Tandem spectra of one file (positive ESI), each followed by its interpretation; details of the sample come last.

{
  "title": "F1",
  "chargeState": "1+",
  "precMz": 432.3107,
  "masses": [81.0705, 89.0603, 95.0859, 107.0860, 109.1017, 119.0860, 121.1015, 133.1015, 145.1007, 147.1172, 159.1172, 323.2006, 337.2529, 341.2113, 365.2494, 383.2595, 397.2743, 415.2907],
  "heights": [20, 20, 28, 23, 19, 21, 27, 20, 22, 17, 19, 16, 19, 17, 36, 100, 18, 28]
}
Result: Ion C26H42NO4+, likely [M+NH4]+ of C26H38O4; structure open. tR 10.9 min.
Fragment ions: 397.2743 C26H37O3+ (H2O + NH3 lost); 383.2595 C25H35O3+ (CH7NO lost); 337.2529 C24H33O+ (C2H9NO3 lost); 147.1172 C11H15+; 119.0860 C9H11+; 109.1017 C8H13+; 107.0860 C8H11+; 95.0859 C7H11+; 81.0705 C6H9+

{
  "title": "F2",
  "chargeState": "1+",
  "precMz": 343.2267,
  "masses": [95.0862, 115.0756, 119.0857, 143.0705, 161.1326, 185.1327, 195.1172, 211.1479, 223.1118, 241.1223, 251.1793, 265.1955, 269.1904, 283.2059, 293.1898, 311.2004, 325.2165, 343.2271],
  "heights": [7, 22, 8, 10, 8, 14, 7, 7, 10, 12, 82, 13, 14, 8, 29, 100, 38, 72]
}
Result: Ion formula C22H31O3+; adduct and structure open. tR 10.8 min.
Fragment ions: 343.2271 C22H31O3+ precursor; 325.2165 C22H29O2+ (H2O lost); 311.2004 C21H27O2+ (CH4O lost); 293.1898 C21H25O+ (CH6O2 lost); 283.2059 C20H27O+ (C2H4O2 lost); 269.1904 C19H25O+ (C3H6O2 lost); 265.1955 C20H25+ (C2H6O3 lost); 251.1793 C19H23+ (C3H8O3 lost); 241.1223 C16H17O2+; 211.1479 C16H19+; 195.1172 C15H15+; 185.1327 C14H17+; 161.1326 C12H17+; 143.0705 C7H11O3+; 119.0857 C9H11+; 115.0756 C6H11O2+; 95.0862 C7H11+

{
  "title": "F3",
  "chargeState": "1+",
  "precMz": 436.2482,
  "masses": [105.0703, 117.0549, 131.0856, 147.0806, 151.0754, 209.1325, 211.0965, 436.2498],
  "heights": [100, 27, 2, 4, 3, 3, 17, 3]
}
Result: Ion formula C27H34NO4+; adduct and structure open. tR 10.7 min.
Fragment ions: 436.2498 C27H34NO4+ precursor; 211.0965 C11H15O4+; 147.0806 C10H11O+; 117.0549 C5H9O3+; 105.0703 C8H9+

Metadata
Source given for the study: environmental samples
MS platform: Q Exactive
Preparation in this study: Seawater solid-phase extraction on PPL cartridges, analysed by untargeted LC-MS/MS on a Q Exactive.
Extract: PPL solid-phase extraction
Material: coastal sea water DOM
Project: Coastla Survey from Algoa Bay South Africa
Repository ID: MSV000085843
